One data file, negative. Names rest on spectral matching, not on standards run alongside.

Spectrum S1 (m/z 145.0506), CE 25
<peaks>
83.0498: 73 (C5H7O- loss of CH2O3)
100.9333: 38
101.0605: 77 (C5H9O2- loss of CO2)
145.0504: 100 (C6H9O4- (precursor))
</peaks>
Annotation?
Composition C6H9O4-; not identified further. Class: Fatty Acyls. (p = 1.00). Observed at 7.5 min.

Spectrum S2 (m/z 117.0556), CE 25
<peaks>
71.0498: 79 (C4H7O- loss of CH2O2)
72.0532: 5
73.0291: 3 (C3H5O2- loss of C2H4O)
99.9255: 8
100.9256: 2
115.0397: 2
117.0554: 100 (C5H9O3- (precursor))
</peaks>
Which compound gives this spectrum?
Composition C5H9O3-; not identified further. Class: Fatty Acyls. (p = 1.00). Observed at 12.3 min.

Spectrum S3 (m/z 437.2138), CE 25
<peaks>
69.0974: 1
88.0400: 4
146.0822: 1
150.9386: 2
201.0700: 1
202.0443: 4
202.0788: 100
202.1011: 10
202.1074: 4
202.8863: 4
218.1034: 23 (C9H16NO5-)
219.1071: 4
223.1897: 1
</peaks>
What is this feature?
Composition C18H33N2O10-; not identified further. (p = 0.96). Observed at 11.6 min.

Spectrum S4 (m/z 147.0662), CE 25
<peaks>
58.9586: 11
71.0498: 91 (C4H7O- loss of C2H4O3)
77.9105: 8
102.9482: 11
103.0401: 10 (C4H7O3- loss of C2H4O)
147.0661: 100 (C6H11O4- (precursor))
</peaks>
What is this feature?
Likely formula C6H12O4 ([M-H]-, ion C6H11O4-). (p = 0.90). Observed at 8.3 min.
Candidates for C6H12O4 [M-H]-, with the chance of each: Pantoic acid, CC(C)(CO)C(O)C(=O)O, p=34%; 2,3-Dihydroxy-3-methylpentanoic acid, CCC(C)(O)C(O)C(=O)O, p=14%; something else, p=52%

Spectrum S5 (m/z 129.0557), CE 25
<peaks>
59.0133: 9 (C2H3O2- loss of C4H6O)
69.0341: 14 (C4H5O- loss of C2H4O2)
70.0744: 8
81.9554: 9
85.0655: 26 (C5H9O- loss of CO2)
87.0448: 100 (C4H7O2- loss of C2H2O)
113.0241: 8 (C5H5O3- loss of CH4)
</peaks>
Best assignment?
Composition C6H9O3-; not identified further. (p = 1.00). Observed at 8.6 min.

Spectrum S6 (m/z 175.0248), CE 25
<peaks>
69.0342: 31 (C4H5O-)
71.0135: 5 (C3H3O2-)
87.0448: 35 (C4H7O2- loss of C2O4)
90.1048: 2
113.0242: 17 (C5H5O3- loss of CH2O3)
117.9545: 2
131.0347: 10 (C5H7O4- loss of CO2)
157.0141: 100 (C6H5O5- loss of H2O)
169.8113: 3
175.0247: 18 (C6H7O6- (precursor))
</peaks>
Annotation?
Level 2: Tricarballylic acid | C6H8O6 | [M-H]- | C(=O)(O)CC(CC(=O)O)C(=O)O. Observed at 5.1 min.

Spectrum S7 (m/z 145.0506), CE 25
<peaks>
51.0213: 34
52.0435: 34
57.0343: 38 (C3H5O- loss of C3H4O3)
83.0499: 100 (C5H7O- loss of CH2O3)
100.9333: 74
101.0242: 46 (C4H5O3- loss of C2H4O)
101.0604: 83 (C5H9O2- loss of CO2)
104.0756: 36
138.9797: 38
145.0504: 76 (C6H9O4- (precursor))
</peaks>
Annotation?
Composition C6H9O4-; not identified further. (p = 1.00). Observed at 6.6 min.

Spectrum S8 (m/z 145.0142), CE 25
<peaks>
57.0341: 29 (C3H5O- loss of C2O4)
73.0291: 4 (C3H5O2- loss of C2O3)
100.9335: 2
101.0241: 100 (C4H5O3- loss of CO2)
102.0274: 8
102.0558: 17
128.0351: 11
145.0141: 15 (C5H5O5- (precursor))
</peaks>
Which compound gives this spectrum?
Likely formula C5H6O5 ([M-H]-, ion C5H5O5-). (p = 0.98). Observed at 4.6 min.
Candidates for C5H6O5 [M-H]-, with the chance of each: Alpha-ketoglutaric acid, O=C(O)CCC(=O)C(=O)O, p=38%; 2-(carboxymethyl)oxirane-2-carboxylic acid, O=C(O)CC1(C(=O)O)CO1, p=6%; 5-hydroxy-2,4-dioxopentanoic acid, O=C(CO)CC(=O)C(=O)O, p=4%; oxetane-2,3-dicarboxylic acid, O=C(O)C1COC1C(=O)O, p=4%; something else, p=48%

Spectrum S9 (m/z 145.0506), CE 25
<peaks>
59.9153: 12
65.9508: 10
83.0499: 100 (C5H7O- loss of CH2O3)
101.0604: 93 (C5H9O2- loss of CO2)
113.0241: 29 (C5H5O3- loss of CH4O)
145.0503: 84 (C6H9O4- (precursor))
</peaks>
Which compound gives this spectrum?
Composition C6H9O4-; not identified further. (p = 1.00). Observed at 12.0 min.

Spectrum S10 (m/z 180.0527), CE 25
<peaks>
63.9339: 12
77.0161: 13
122.0231: 15 (C4H2N4O-•)
135.0308: 60 (C5H3N4O- loss of CH3NO)
163.0263: 14
180.0526: 100 (C6H6N5O2- (precursor))
</peaks>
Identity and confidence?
Likely formula C6H7N5O2 ([M-H]-, ion C6H6N5O2-). (p = 0.99). Observed at 8.4 min.
Candidates for C6H7N5O2 [M-H]-, with the chance of each: 2-imino-7-methyl-3H-purine-6,8-diol, Cn1c(=O)[nH]c2[nH]c(N)nc(=O)c21, p=8%; 2-amino-3-methyl-7,9-dihydropurine-6,8-dione, Cn1c(N)nc(=O)c2[nH]c(=O)[nH]c21, p=3%; something else, p=89%

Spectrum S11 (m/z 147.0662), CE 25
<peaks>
59.0135: 21 (C2H3O2- loss of C4H8O2)
71.0498: 90 (C4H7O- loss of C2H4O3)
84.0649: 20
102.0559: 22
102.9486: 33
124.0074: 19
147.0662: 100 (C6H11O4- (precursor))
</peaks>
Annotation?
Likely formula C6H12O4 ([M-H]-, ion C6H11O4-). (p = 0.96). Observed at 8.1 min.
Candidates for C6H12O4 [M-H]-, with the chance of each: Pantoic acid, CC(C)(CO)C(O)C(=O)O, p=44%; something else, p=56%

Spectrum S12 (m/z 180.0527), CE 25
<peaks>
57.0099: 6
122.0232: 10 (C4H2N4O-•)
135.0311: 81 (C5H3N4O- loss of CH3NO)
163.0262: 12
180.0526: 100 (C6H6N5O2- (precursor))
</peaks>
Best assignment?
Likely formula C6H7N5O2 ([M-H]-, ion C6H6N5O2-). (p = 0.98). Observed at 8.8 min.
Candidates for C6H7N5O2 [M-H]-, with the chance of each: 2-imino-7-methyl-3H-purine-6,8-diol, Cn1c(=O)[nH]c2[nH]c(N)nc(=O)c21, p=8%; 2-amino-3-methyl-7,9-dihydropurine-6,8-dione, Cn1c(N)nc(=O)c2[nH]c(=O)[nH]c21, p=3%; something else, p=89%

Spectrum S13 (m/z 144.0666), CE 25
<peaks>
86.0239: 23 (C3H4NO2- loss of C3H6O)
100.0764: 35 (C5H10NO- loss of CO2)
102.0556: 28 (C4H8NO2- loss of C2H2O)
114.9439: 30
144.0664: 100 (C6H10NO3- (precursor))
</peaks>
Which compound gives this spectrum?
Likely formula C6H11NO3 ([M-H]-, ion C6H10NO3-). (p = 0.96). Observed at 4.8 min.
Candidates for C6H11NO3 [M-H]-, with the chance of each: 4-acetamidobutanoate, CC(=O)NCCCC(=O)O, p=48%; 2-acetamidobutanoic acid, CCC(NC(C)=O)C(=O)O, p=20%; something else, p=32%

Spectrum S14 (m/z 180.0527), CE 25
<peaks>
66.0093: 9
81.1119: 7
97.8671: 7
119.0494: 8
122.0231: 10 (C4H2N4O-•)
131.1354: 7
135.0310: 78 (C5H3N4O- loss of CH3NO)
136.0764: 7
136.8337: 7
154.0918: 7
163.0263: 17
165.0290: 11 (C5H3N5O2-•)
180.0526: 100 (C6H6N5O2- (precursor))
</peaks>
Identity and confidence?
Likely formula C6H7N5O2 ([M-H]-, ion C6H6N5O2-). Class: Imidazopyrimidines. (p = 0.94). Observed at 8.6 min.
Candidates for C6H7N5O2 [M-H]-, with the chance of each: 2-imino-7-methyl-3H-purine-6,8-diol, Cn1c(=O)[nH]c2[nH]c(N)nc(=O)c21, p=11%; 2-amino-9-methyl-1,7-dihydropurine-6,8-dione, Cn1c(=O)[nH]c2c(=O)[nH]c(N)nc21, p=11%; 2-amino-3-methyl-7,9-dihydropurine-6,8-dione, Cn1c(N)nc(=O)c2[nH]c(=O)[nH]c21, p=8%; Cn1c(=O)[nH]c2c(N)[nH]c(=O)nc21, p=8%; 2-amino-4a,5,7,8-tetrahydropteridine-4,6-dione, NC1=NC(=O)C2NC(=O)CNC2=N1, p=4%; something else, p=58%

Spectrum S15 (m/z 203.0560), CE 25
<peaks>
97.0656: 36 (C6H9O-)
101.0241: 87 (C4H5O3-)
130.9680: 28
145.0140: 100 (C5H5O5- loss of C3H6O)
151.8258: 31
173.8494: 29
186.0770: 28
</peaks>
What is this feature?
Composition C8H11O6-; not identified further. (p = 0.95). Observed at 8.5 min.

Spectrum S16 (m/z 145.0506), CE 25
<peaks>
52.0672: 46
73.0292: 49 (C3H5O2- loss of C3H4O2)
83.0498: 64 (C5H7O- loss of CH2O3)
100.9334: 73
101.0605: 100 (C5H9O2- loss of CO2)
145.0501: 81 (C6H9O4- (precursor))
</peaks>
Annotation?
Composition C6H9O4-; not identified further. (p = 1.00). Observed at 7.3 min.

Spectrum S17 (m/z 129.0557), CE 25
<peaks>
69.0342: 11 (C4H5O- loss of C2H4O2)
85.0655: 25 (C5H9O- loss of CO2)
87.0448: 100 (C4H7O2- loss of C2H2O)
97.8674: 9
109.0202: 8
110.0603: 8
</peaks>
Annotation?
Composition C6H9O3-; not identified further. (p = 1.00). Observed at 8.5 min.

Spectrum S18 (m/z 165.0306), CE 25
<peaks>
121.0405: 100 (C6H5N2O- loss of CO2)
122.0244: 2
122.0438: 13
139.1088: 1
150.9383: 2
165.0305: 7 (C7H5N2O3- (precursor))
</peaks>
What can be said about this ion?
Likely formula C7H6N2O3 ([M-H]-, ion C7H5N2O3-). (p = 0.95). Observed at 12.1 min.

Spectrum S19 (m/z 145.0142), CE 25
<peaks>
57.0341: 33 (C3H5O- loss of C2O4)
65.8830: 2
73.0291: 4 (C3H5O2- loss of C2O3)
83.0136: 3
83.0497: 2
93.9694: 2
99.9255: 3
100.9333: 3
101.0241: 100 (C4H5O3- loss of CO2)
102.0274: 8
102.0557: 26
128.0350: 11
145.0141: 15 (C5H5O5- (precursor))
</peaks>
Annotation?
Likely formula C5H6O5 ([M-H]-, ion C5H5O5-). (p = 0.98). Observed at 4.5 min.
Candidates for C5H6O5 [M-H]-, with the chance of each: Alpha-ketoglutaric acid, O=C(O)CCC(=O)C(=O)O, p=38%; 2-(carboxymethyl)oxirane-2-carboxylic acid, O=C(O)CC1(C(=O)O)CO1, p=6%; 5-hydroxy-2,4-dioxopentanoic acid, O=C(CO)CC(=O)C(=O)O, p=4%; oxetane-2,3-dicarboxylic acid, O=C(O)C1COC1C(=O)O, p=4%; something else, p=48%

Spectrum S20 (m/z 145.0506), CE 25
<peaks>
80.0436: 4
80.9571: 4
81.0342: 18 (C5H5O- loss of CH2O2 + H2O)
83.0498: 100 (C5H7O- loss of CH2O3)
101.0605: 90 (C5H9O2- loss of CO2)
113.0241: 19 (C5H5O3- loss of CH4O)
145.0504: 57 (C6H9O4- (precursor))
</peaks>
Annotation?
Composition C6H9O4-; not identified further. Class: Fatty Acyls. (p = 1.00). Observed at 12.2 min.

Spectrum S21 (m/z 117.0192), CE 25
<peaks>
73.0291: 100 (C3H5O2- loss of CO2)
99.0084: 9 (C4H3O3- loss of H2O)
99.9255: 6
117.0190: 31 (C4H5O4- (precursor))
</peaks>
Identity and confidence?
Likely formula C4H6O4 ([M-H]-, ion C4H5O4-). (p = 0.97). Observed at 4.8 min.
Candidates for C4H6O4 [M-H]-, with the chance of each: Succinic acid, O=C(O)CCC(=O)O, p=37%; something else, p=63%

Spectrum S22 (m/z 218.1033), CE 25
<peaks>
59.0135: 2 (C2H3O2- acetate or sugar cross-ring ion)
71.0135: 10 (C3H3O2-)
71.0499: 13 (C4H7O- (*C(C)(C)CO))
88.0401: 100 (C3H6NO2-)
89.0435: 7
99.0449: 5 (C5H7O2-)
116.0715: 2 (C5H10NO2-)
146.0821: 60 (C6H12NO3- (*NC(=O)C(O)C(C)(C)CO))
147.0854: 7
202.0788: 27
202.1012: 3
218.1034: 35 (C9H16NO5- (precursor))
</peaks>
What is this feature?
pantothenic acid, C9H17NO5, [M-H]-, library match (level 2). SMILES CC(C)(CO)C(O)C(=O)NCCC(=O)O. Observed at 11.6 min.

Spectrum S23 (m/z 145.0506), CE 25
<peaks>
57.0343: 38 (C3H5O- loss of C3H4O3)
68.0164: 32
80.9954: 41
83.0499: 100 (C5H7O- loss of CH2O3)
100.9335: 41
101.0605: 91 (C5H9O2- loss of CO2)
108.9369: 29
145.0502: 100 (C6H9O4- (precursor))
</peaks>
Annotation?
Composition C6H9O4-; not identified further. Class: Fatty Acyls. (p = 1.00). Observed at 7.6 min.

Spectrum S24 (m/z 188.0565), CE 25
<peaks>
54.0346: 4
58.0294: 11 (C2H4NO-)
59.0134: 38 (C2H3O2- acetate or sugar cross-ring ion)
74.0243: 2 (C2H4NO2- glycinate)
83.0917: 2
84.0452: 3 (C4H6NO-)
100.0401: 3 (C4H6NO2- loss of C3H4O3)
100.0764: 27 (C5H10NO- loss of C2O4)
101.0799: 2
102.0557: 91 (C4H8NO2- loss of C3H2O3)
103.0591: 7
126.0559: 6 (C6H8NO2- loss of CH2O3)
128.0351: 100 (C5H6NO3- (*CC(N=C(C)O)C(=O)O))
129.0384: 11
144.0665: 32 (C6H10NO3- loss of CO2)
144.9229: 3
145.0698: 5
146.0456: 10 (C5H8NO4- loss of C2H2O)
150.9364: 2
170.0458: 23 (C7H8NO4- loss of H2O)
171.0493: 2
188.0565: 49 (C7H10NO5- (precursor))
</peaks>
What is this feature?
Putatively N-acetyl-dl-glutamic acid (C7H11NO5, [M-H]-): CC(O)=NC(CCC(=O)O)C(=O)O. Observed at 4.7 min.

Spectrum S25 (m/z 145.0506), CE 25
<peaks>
51.8992: 14
70.9040: 14
83.0498: 87 (C5H7O- loss of CH2O3)
100.9333: 21
101.0605: 100 (C5H9O2- loss of CO2)
109.9080: 13
113.0239: 26 (C5H5O3- loss of CH4O)
145.0504: 66 (C6H9O4- (precursor))
</peaks>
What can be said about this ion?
Composition C6H9O4-; not identified further. Class: Fatty Acyls. (p = 1.00). Observed at 11.9 min.

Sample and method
Organism or sample type: Homo sapiens
Acquired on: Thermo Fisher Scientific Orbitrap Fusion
Preparation in this study: Milk and stool extracted with ice-cold methanol (stool in methanol:water 1:1, bead-beaten), diluted 1:10; reversed-phase Luna C18 LC, Orbitrap Fusion, positive and negative mode, 120,000 resolution.
Run details: clinical group: maternal vitamin D sufficient (25-D >45 ng/mL); extract: methanol; material: infant stool; vitamin d status: High; chromatography: Reversed phase; Phenomenex Luna C18 (100 mm x 1 mm, 3-micron, 100 angstrom Pore)
Study: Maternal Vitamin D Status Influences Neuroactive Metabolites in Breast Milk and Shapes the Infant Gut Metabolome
